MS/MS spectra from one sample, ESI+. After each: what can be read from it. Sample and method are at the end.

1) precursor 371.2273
89.0597 <1.000> (C4H9O2+ (*CCOCCO))
133.0861 <0.500> (C6H13O3+ (*CCOCCOCCO))
177.1149 <0.126>
Assignment: Best structure, with high confidence: Octaethylene glycol, OCCOCCOCCOCCOCCOCCOCCOCCO (C16H34O9, [M+H]+). Likely class: Organooxygen compounds. It comes off at 2.0 min.
Structure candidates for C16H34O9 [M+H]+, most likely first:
  Octaethylene glycol, OCCOCCOCCOCCOCCOCCOCCOCCO (0.92)
  none of these (0.08)

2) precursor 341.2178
84.0816 <0.046>
87.0448 <0.056> (C4H7O2+)
89.0597 <1.000> (C4H9O2+)
133.0863 <0.404> (C6H13O3+)
177.1148 <0.110>
Assignment: Composition C15H33O8+; not identified further. This ion alone may not settle the call. It comes off at 2.1 min.

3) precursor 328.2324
59.0496 <0.246> (C3H7O+)
89.0597 <1.000> (C4H9O2+)
90.0639 <0.064>
103.0754 <0.169> (C5H11O2+)
133.0878 <0.457>
147.1035 <0.166>
177.1146 <0.101> (C11H15NO+•)
191.1292 <0.044>
311.2048 <0.209> (C14H31O7+)
Assignment: Composition C14H34NO7+; not identified further. Likely class: Organooxygen compounds. It comes off at 2.2 min.

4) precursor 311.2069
59.0496 <0.245> (C3H7O+)
89.0598 <1.000> (C4H9O2+)
103.0763 <0.097> (C5H11O2+)
133.0860 <0.423> (C6H13O3+)
147.1035 <0.110>
288.9306 <0.078>
Assignment: Likely formula C14H30O7 ([M+H]+, ion C14H31O7+). It comes off at 2.2 min.
Structure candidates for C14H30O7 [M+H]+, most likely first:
  CC(O)COC(C)COCCOCCOCCOCCO (in silico) (0.08)
  CC(CO)OCC(C)OCCOCCOCCOCCO (in silico) (0.07)
  CC(O)COCCOCCOCCOCCOCC(C)O (in silico) (0.03)
  none of these (0.82)

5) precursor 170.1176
55.0547 <0.428> (C4H7+)
72.0447 <0.512> (C3H6NO+)
83.0856 <0.813> (C6H11+)
89.0710 <0.899>
97.1012 <1.000> (C7H13+)
107.0856 <0.740> (C8H11+)
124.1123 <0.428> (C8H14N+)
125.0963 <0.899> (C8H13O+)
135.0807 <0.364> (C9H11O+)
170.1176 <0.498> (C9H16NO2+ (precursor))
Assignment: Composition C9H16NO2+; not identified further. It comes off at 2.2 min.
Structure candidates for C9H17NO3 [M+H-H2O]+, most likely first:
  9-amino-9-oxononanoic acid, NC(=O)CCCCCCCC(=O)O (0.10)
  none of these (0.90)

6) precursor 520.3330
87.0440 <0.070> (C4H7O2+)
89.0597 <1.000> (C4H9O2+ (*CCOCCO))
90.0639 <0.048>
133.0862 <0.580> (C6H13O3+ (*CCOCCOCCO))
134.0912 <0.043>
177.1123 <0.158> (C8H17O4+ (*CCOCCOCCOCCO))
503.3076 <0.050> (C22H47O12+)
Assignment: [M+NH4]+ of undecaethylene glycol (C22H46O12); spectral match. OCCOCCOCCOCCOCCOCCOCCOCCOCCOCCOCCO. It comes off at 2.4 min.

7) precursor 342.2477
59.0496 <0.641> (C3H7O+)
87.0447 <0.069> (C4H7O2+)
89.0597 <1.000> (C4H9O2+)
101.0603 <0.071> (C5H9O2+)
103.0753 <0.526> (C5H11O2+)
133.0859 <0.394> (C6H13O3+)
147.1018 <0.362> (C7H15O3+)
191.1302 <0.087>
325.2268 <0.216>
326.2281 <0.066>
Assignment: Likely formula C15H32O7 ([M+NH4]+, ion C15H36NO7+). Likely class: Organooxygen compounds. It comes off at 2.5 min.
Structure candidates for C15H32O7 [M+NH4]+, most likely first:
  CCOCCOCCOCCOCCOCCOCCOC (0.11)
  COCCOCCCOCCOCCOCCOCCOC (in silico) (0.08)
  OCCCOCCCOCCCOCCOCCOCCO (in silico) (0.03)
  none of these (0.78)

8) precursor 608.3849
87.0441 <0.127> (C4H7O2+)
89.0597 <1.000> (C4H9O2+)
107.0712 <0.041>
131.0722 <0.057>
133.0861 <0.596> (C6H13O3+)
177.1123 <0.149> (C8H17O4+)
Assignment: Formula C26H54O14, ion [M+NH4]+. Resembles HO-PEG13-OH (OCCOCCOCCOCCOCCOCCOCCOCCOCCOCCOCCOCCOCCO) but not peak for peak; possibly an isomer. It comes off at 2.5 min.

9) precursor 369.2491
59.0496 <0.492> (C3H7O+)
89.0598 <1.000> (C4H9O2+)
101.0607 <0.044> (C5H9O2+)
103.0755 <0.287> (C5H11O2+)
133.0864 <0.268> (C6H13O3+)
147.1018 <0.177> (C7H15O3+)
191.1307 <0.049>
Assignment: Likely formula C17H36O8 ([M+H]+, ion C17H37O8+). It comes off at 2.6 min.

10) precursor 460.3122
87.0449 <0.128> (C4H7O2+)
89.0597 <1.000> (C4H9O2+)
133.0862 <0.600> (C6H13O3+)
177.1146 <0.119> (C11H15NO+•)
Assignment: Likely formula C20H42O10 ([M+NH4]+, ion C20H46NO10+). Likely class: Organooxygen compounds. It comes off at 2.6 min.
Structure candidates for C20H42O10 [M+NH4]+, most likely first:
  OCCOCCOCCOCCOCCCCOCCOCCOCCOCCO (0.48)
  PEG-10EO, CCOCCOCCOCCOCCOCCOCCOCCOCCOCCO (0.08)
  none of these (0.44)

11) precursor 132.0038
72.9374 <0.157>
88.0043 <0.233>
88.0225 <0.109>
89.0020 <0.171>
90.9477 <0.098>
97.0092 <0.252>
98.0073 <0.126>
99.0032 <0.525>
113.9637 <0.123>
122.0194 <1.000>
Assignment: No confident match or formula. It comes off at 2.6 min.

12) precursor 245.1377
55.0551 <0.196> (C4H7+)
57.0341 <0.111> (C3H5O+)
83.0864 <0.287> (C6H11+)
97.1012 <0.923> (C7H13+)
107.0867 <0.204>
124.0872 <0.473>
125.0963 <1.000> (C8H13O+)
189.1127 <0.904> (C9H17O4+)
227.1314 <0.324>
245.1384 <0.753> (C12H21O5+ (precursor))
Assignment: Composition C12H21O5+; not identified further. It comes off at 2.7 min.

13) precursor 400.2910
59.0496 <0.832> (C3H7O+)
73.0291 <0.075> (C3H5O2+)
87.0447 <0.066> (C4H7O2+)
89.0597 <1.000> (C4H9O2+)
101.0599 <0.130> (C5H9O2+)
103.0754 <0.511> (C5H11O2+)
133.0862 <0.391> (C6H13O3+)
147.1016 <0.324> (C7H15O3+)
191.1309 <0.089>
383.2713 <0.091>
Assignment: Likely formula C18H38O8 ([M+NH4]+, ion C18H42NO8+). Likely class: Organooxygen compounds. It comes off at 2.8 min.

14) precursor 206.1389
55.0551 <0.259> (C4H7+)
84.9598 <0.623>
89.0598 <0.457> (C4H9O2+)
97.1013 <0.740> (C7H13+)
125.0962 <0.852> (C8H13O+)
143.9987 <0.275>
149.0617 <0.350>
161.0143 <0.315>
184.9693 <0.574>
189.1122 <1.000> (C9H17O4+)
Assignment: Likely formula C9H16O4 ([M+NH4]+, ion C9H20NO4+). It comes off at 2.8 min.

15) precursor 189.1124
55.0548 <0.254> (C4H7+)
73.0650 <0.170> (C4H9O+)
83.0857 <0.335> (C6H11+)
97.1012 <1.000> (C7H13+)
107.0857 <0.231> (C8H11+)
116.9664 <0.167>
125.0963 <0.893> (C8H13O+)
139.9824 <0.262>
167.9770 <0.426>
189.1125 <0.296> (C9H17O4+ (precursor))
Assignment: Likely formula C9H16O4 ([M+H]+, ion C9H17O4+). It comes off at 2.8 min.
Structure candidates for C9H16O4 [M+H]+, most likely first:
  Azelaic acid, O=C(O)CCCCCCCC(=O)O (0.49)
  3-ethylheptanedioic acid, CCC(CCCC(=O)O)CC(=O)O (0.03)
  3,4-dimethylheptanedioic acid, CC(CCC(=O)O)C(C)CC(=O)O (0.03)
  none of these (0.45)

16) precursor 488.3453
59.0496 <0.291> (C3H7O+)
87.0446 <0.114> (C4H7O2+)
89.0597 <1.000> (C4H9O2+)
101.0609 <0.141>
103.0765 <0.210> (C5H11O2+)
133.0860 <0.462> (C6H13O3+)
147.1036 <0.215>
177.1149 <0.060>
191.1297 <0.040>
Assignment: Composition C22H50NO10+; not identified further. It comes off at 3.0 min.

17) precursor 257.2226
81.0707 <0.056> (C6H9+)
95.0856 <0.097> (C7H11+)
97.1021 <0.056> (C7H13+)
121.1029 <0.083>
138.1292 <0.044>
177.1640 <0.101> (C13H21+)
194.1909 <0.169> (C13H24N+)
240.1725 <0.053>
240.1958 <1.000> (C14H26NO2+)
241.1988 <0.217>
Assignment: Likely formula C14H28N2O2 ([M+H]+, ion C14H29N2O2+). Likely class: Fatty Acyls. It comes off at 3.6 min.
Structure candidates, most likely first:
  tetradecanediamide, NC(=O)CCCCCCCCCCCCC(N)=O as [M+H]+ (0.44)
  13-cyanotridecanoic acid, N#CCCCCCCCCCCCCC(=O)O as [M+NH4]+ (0.07)
  none of these (0.49)

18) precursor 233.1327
91.0542 <0.427> (C7H7+)
92.0585 <0.048>
105.0700 <0.222> (C8H9+)
117.0700 <0.164> (C9H9+)
155.0857 <0.075> (C12H11+)
191.0859 <0.141> (C15H11+)
204.0934 <0.046> (C16H12+•)
205.1014 <0.115> (C16H13+)
218.1092 <0.136> (C17H14+•)
233.1325 <1.000> (C18H17+ (precursor))
Assignment: Composition C18H17+; not identified further. It comes off at 3.8 min.

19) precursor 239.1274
59.0496 <0.863> (C3H7O+)
105.0336 <1.000> (C7H5O+)
106.0379 <0.049>
121.1023 <0.040> (C9H13+)
123.0822 <0.176>
163.0753 <0.931> (C10H11O2+)
164.0810 <0.143>
Assignment: Likely formula C13H18O4 ([M+H]+, ion C13H19O4+). It comes off at 3.9 min.
Structure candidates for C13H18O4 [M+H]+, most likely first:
  2-[2-(2-methoxyethoxy)ethoxy]-1-phenylethanone, COCCOCCOCC(=O)c1ccccc1 (0.14)
  1-(2-hydroxypropoxy)propan-2-yl benzoate, CC(O)COCC(C)OC(=O)c1ccccc1 (0.09)
  none of these (0.77)

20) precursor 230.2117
69.0701 <0.574> (C5H9+)
81.0708 <0.335> (C6H9+)
83.0864 <0.548> (C6H11+)
95.0865 <0.599> (C7H11+)
97.1012 <0.573> (C7H13+)
121.1028 <0.523>
135.1189 <0.329>
177.1642 <1.000> (C13H21+)
195.1745 <0.541> (C13H23O+)
212.2040 <0.299>
Assignment: Composition C13H28NO2+; not identified further. It comes off at 3.9 min.

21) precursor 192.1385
58.0656 <0.102> (C3H8N+)
100.0756 <0.059> (C5H10NO+ (*C(=O)N(CC)CC))
107.9610 <0.041>
119.0493 <1.000> (C8H7O+ (*C(=O)c1cccc(C)c1))
120.0527 <0.093>
133.0651 <0.052> (C9H9O+)
135.0442 <0.334>
192.1385 <0.648> (C12H18NO+ (precursor))
Assignment: Best structure, with high confidence: DEET, CCN(CC)C(=O)c1cccc(C)c1 (C12H17NO, [M+H]+). It comes off at 3.9 min.
Structure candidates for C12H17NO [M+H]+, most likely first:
  DEET, CCN(CC)C(=O)c1cccc(C)c1 (0.91)
  N,N-diethyl-4-methylbenzamide, CCN(CC)C(=O)c1ccc(C)cc1 (0.03)
  none of these (0.06)

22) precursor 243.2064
81.0699 <0.512> (C6H9+)
93.0702 <0.427> (C7H9+)
95.0866 <0.398> (C7H11+)
96.0816 <0.332> (C6H10N+)
107.0867 <0.431>
110.0978 <0.446>
124.1124 <0.489> (C8H14N+)
180.1749 <1.000> (C12H22N+)
208.1699 <0.565> (C13H22NO+)
226.1835 <0.412>
Assignment: Likely formula C13H23NO2 ([M+NH4]+, ion C13H27N2O2+). It comes off at 4.0 min.
Structure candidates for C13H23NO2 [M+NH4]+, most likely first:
  12-cyanododecanoic acid, N#CCCCCCCCCCCCC(=O)O (0.32)
  none of these (0.68)

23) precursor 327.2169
67.0551 <0.238> (C5H7+)
81.0703 <0.344> (C6H9+)
95.0857 <0.300> (C7H11+)
107.0857 <0.264> (C8H11+)
121.1014 <0.537> (C9H13+)
135.1173 <0.426> (C10H15+)
263.2005 <0.447> (C17H27O2+)
273.1845 <0.687> (C18H25O2+)
291.1954 <1.000> (C18H27O3+)
292.2033 <0.229>
Assignment: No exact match. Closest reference: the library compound, O=C(O)CCCCCCCCCCC(=O)CCCCC(=O)O ([M+H]+ 315.2166), shifted by +12.0000 (+C). That gives C18H30O5 ([M+H]+). The formula is firmer than the structure. It comes off at 4.5 min.

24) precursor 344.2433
93.0707 <0.171> (C7H9+)
95.0867 <0.193>
121.1013 <0.315> (C9H13+)
135.1184 <0.223>
263.2007 <0.426> (C17H27O2+)
273.1843 <0.749> (C18H25O2+)
274.1922 <0.263> (C18H26O2+•)
291.1951 <1.000> (C18H27O3+)
292.2033 <0.235> (C18H28O3+•)
309.2042 <0.469>
Assignment: Likely formula C18H30O5 ([M+NH4]+, ion C18H34NO5+). It comes off at 4.5 min.

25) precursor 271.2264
57.0704 <1.000> (C4H9+)
69.0703 <0.485> (C5H9+)
81.0707 <0.458> (C6H9+)
84.9607 <0.405>
85.1012 <0.539> (C6H13+)
95.0865 <0.557> (C7H11+)
97.1013 <0.488> (C7H13+)
113.0962 <0.563> (C7H13O+)
127.1117 <0.482> (C8H15O+)
192.9113 <0.449>
Assignment: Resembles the [M+H-H2O]+ spectrum of 9,10-Dihydroxystearic acid (CCCCCCCCC(O)C(O)CCCCCCCC(=O)O, m/z 299.2581); the precursor differs by -C2H4. Ion formula C16H31O3+. Treat the relationship as a lead only. It comes off at 4.7 min.

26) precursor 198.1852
55.0552 <0.080> (C4H7+)
69.0701 <0.327> (C5H9+)
74.0967 <0.687> (C4H12N+)
83.0856 <0.134> (C6H11+)
86.0601 <0.215> (C4H8NO+)
100.0767 <0.223> (C5H10NO+)
111.1170 <0.180> (C8H15+)
128.9511 <0.186>
146.9613 <0.178>
198.1856 <1.000> (C12H24NO+ (precursor))
Assignment: Composition C12H24NO+; not identified further. It comes off at 4.9 min.

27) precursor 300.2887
56.0500 <0.112> (C3H6N+)
57.0704 <0.187> (C4H9+)
71.0858 <0.149> (C5H11+)
88.0757 <0.411> (C4H10NO+)
95.0856 <0.114> (C7H11+)
106.0863 <0.307> (C4H12NO2+)
241.2160 <0.197> (C15H29O2+)
252.2684 <0.168> (C17H34N+)
282.2785 <1.000> (C18H36NO+)
283.2819 <0.290>
Assignment: Likely formula C18H37NO2 ([M+H]+, ion C18H38NO2+). It comes off at 5.0 min.

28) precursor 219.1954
55.0547 <0.344> (C4H7+)
57.0704 <0.606> (C4H9+)
73.0657 <0.045> (C4H9O+)
83.0857 <0.151> (C6H11+)
89.0597 <1.000>
90.0640 <0.066>
101.0962 <0.348> (C6H13O+)
107.0704 <0.184> (C4H11O3+)
145.1225 <0.066> (C8H17O2+)
Assignment: Composition C12H27O3+; not identified further. It comes off at 5.0 min.

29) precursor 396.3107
60.0812 <0.125> (C3H10N+)
85.0285 <1.000> (C4H5O2+)
119.0856 <0.098> (C9H11+)
138.0220 <0.055>
373.2255 <0.050>
396.3109 <0.271> (C23H42NO4+ (precursor))
Assignment: Level 3: CAR 16:2 | C23H41NO4 | [M+H]+. It comes off at 5.1 min.

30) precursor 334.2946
57.0704 <0.701> (C4H9+)
69.0702 <0.760> (C5H9+)
71.0858 <0.692> (C5H11+)
81.0700 <0.873> (C6H9+)
83.0857 <0.972> (C6H11+)
95.0856 <0.904> (C7H11+)
97.1012 <1.000> (C7H13+)
109.1013 <0.565> (C8H13+)
245.2261 <0.565> (C18H29+)
299.2570 <0.651> (C18H35O3+)
Assignment: Level 3: C18H36O4 | [M+NH4]+ | 9,10-Dihydroxystearic acid or isomer | CCCCCCCCC(O)C(O)CCCCCCCC(=O)O Chain isomers are possible. It comes off at 5.1 min.

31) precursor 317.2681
57.0704 <0.829> (C4H9+)
69.0702 <0.843> (C5H9+)
71.0858 <0.811> (C5H11+)
81.0700 <0.926> (C6H9+)
83.0856 <0.888> (C6H11+)
95.0855 <1.000> (C7H11+)
97.1012 <0.964> (C7H13+)
109.1013 <0.649> (C8H13+)
111.1169 <0.440> (C8H15+)
245.2261 <0.449> (C18H29+)
Assignment: Composition C18H37O4+; not identified further. Likely class: Fatty Acyls. It comes off at 5.1 min.

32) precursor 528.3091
62.0605 <0.736> (C2H8NO+)
67.0546 <0.275> (C5H7+)
79.0544 <0.210> (C6H7+)
81.0701 <0.281> (C6H9+)
91.0542 <0.195> (C7H7+)
93.0699 <0.268> (C7H9+)
95.0855 <0.226> (C7H11+)
104.1070 <0.201> (C5H14NO+)
387.2895 <1.000> (C25H39O3+)
388.2929 <0.340>
Assignment: Composition C27H47NO7P+; not identified further. Likely class: Glycerophospholipids. It comes off at 5.2 min.

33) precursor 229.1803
57.0706 <0.129> (C4H9+)
67.0546 <0.381> (C5H7+)
81.0704 <0.083> (C6H9+)
83.0862 <0.043> (C6H11+)
95.0865 <0.044> (C7H11+)
109.1013 <1.000> (C8H13+)
110.1059 <0.107>
155.1087 <0.130>
173.1173 <0.424> (C9H17O3+)
174.1234 <0.099>
Assignment: Likely formula C13H24O3 ([M+H]+, ion C13H25O3+). It comes off at 5.2 min.

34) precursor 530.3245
62.0604 <0.729> (C2H8NO+)
67.0546 <0.250> (C5H7+)
81.0700 <0.292> (C6H9+)
91.0543 <0.173> (C7H7+)
93.0699 <0.202> (C7H9+)
95.0856 <0.241> (C7H11+)
104.1070 <0.342> (C5H14NO+)
105.0700 <0.189> (C8H9+)
389.3052 <1.000> (C25H41O3+)
390.3092 <0.316>
Assignment: Composition C27H49NO7P+; not identified further. It comes off at 5.3 min.

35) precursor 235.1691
57.0704 <0.185> (C4H9+)
69.0707 <0.023> (C5H9+)
81.0700 <0.036> (C6H9+)
95.0856 <0.040> (C7H11+)
107.0867 <0.022>
109.1014 <0.032> (C8H13+)
135.1186 <0.021>
179.1067 <0.246> (C11H15O2+)
180.1105 <0.034>
235.1691 <1.000> (C15H23O2+ (precursor))
Assignment: Likely formula C15H22O2 ([M+H]+, ion C15H23O2+). It comes off at 5.3 min.
Structure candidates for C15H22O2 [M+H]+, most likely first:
  3,5-Ditert-butyl-4-hydroxybenzaldehyde, CC(C)(C)c1cc(C=O)cc(C(C)(C)C)c1O (0.22)
  3,5-Di-tert-butylsalicylaldehyde, CC(C)(C)c1cc(C=O)c(O)c(C(C)(C)C)c1 (0.13)
  3,5-Di-tert-butylbenzoic acid, CC(C)(C)c1cc(C(=O)O)cc(C(C)(C)C)c1 (0.04)
  none of these (0.61)

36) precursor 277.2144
57.0704 <0.389> (C4H9+)
67.0546 <0.549> (C5H7+)
69.0702 <0.625> (C5H9+)
81.0700 <0.957> (C6H9+)
83.0856 <0.544> (C6H11+)
95.0855 <1.000> (C7H11+)
97.1012 <0.465> (C7H13+)
109.1013 <0.640> (C8H13+)
149.0234 <0.525>
245.2262 <0.453>
Assignment: Composition C16H30NaO2+; not identified further. This ion alone may not settle the call. It comes off at 5.4 min.

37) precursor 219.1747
57.0703 <0.251> (C4H9+)
81.0707 <0.027> (C6H9+)
95.0864 <0.031> (C7H11+)
107.0865 <0.022> (C8H11+)
113.9649 <0.028>
121.1025 <0.033>
135.1170 <0.039> (C10H15+)
163.1117 <0.076> (C11H15O+)
203.1433 <0.039> (C14H19O+)
219.1744 <1.000> (C15H23O+ (precursor))
Assignment: Composition C15H23O+; not identified further. It comes off at 5.4 min.
Structure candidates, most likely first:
  C=C1C=C(C(C)(C)C)C(=O)C(C(C)(C)C)=C1 as [M+H]+ (0.16)
  3,5-Di-tert-butyl-4-hydroxybenzyl alcohol, CC(C)(C)c1cc(CO)cc(C(C)(C)C)c1O as [M+H-H2O]+ (0.11)
  3,5-Di-tert-butylbenzaldehyde, CC(C)(C)c1cc(C=O)cc(C(C)(C)C)c1 as [M+H]+ (0.09)
  none of these (0.64)

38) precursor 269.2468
57.0703 <0.414> (C4H9+)
69.0702 <0.851> (C5H9+)
81.0700 <0.551> (C6H9+)
83.0856 <0.553> (C6H11+)
95.0855 <0.681> (C7H11+)
97.1012 <0.412> (C7H13+)
109.1013 <1.000> (C8H13+)
123.1169 <0.639> (C9H15+)
135.1170 <0.360> (C10H15+)
137.1327 <0.410> (C10H17+)
Assignment: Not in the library, but it fragments like FA 16:1 offset by +14.0157 = +CH2. Ion C17H33O2+, neutral C17H32O2. Likely change: one more CH2 (methylated form or homolog). The link is tentative. It comes off at 5.4 min.

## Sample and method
Organism or sample type: Mus musculus
Acquired on: Q-Exactive
Preparation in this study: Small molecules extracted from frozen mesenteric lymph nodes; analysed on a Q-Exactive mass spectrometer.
Material: mesenteric lymph node
Genotype: LDLR knockout
Medium: high-fat diet
Dataset: Mouse Mesenteric Lymph Node Metabolites
Accession: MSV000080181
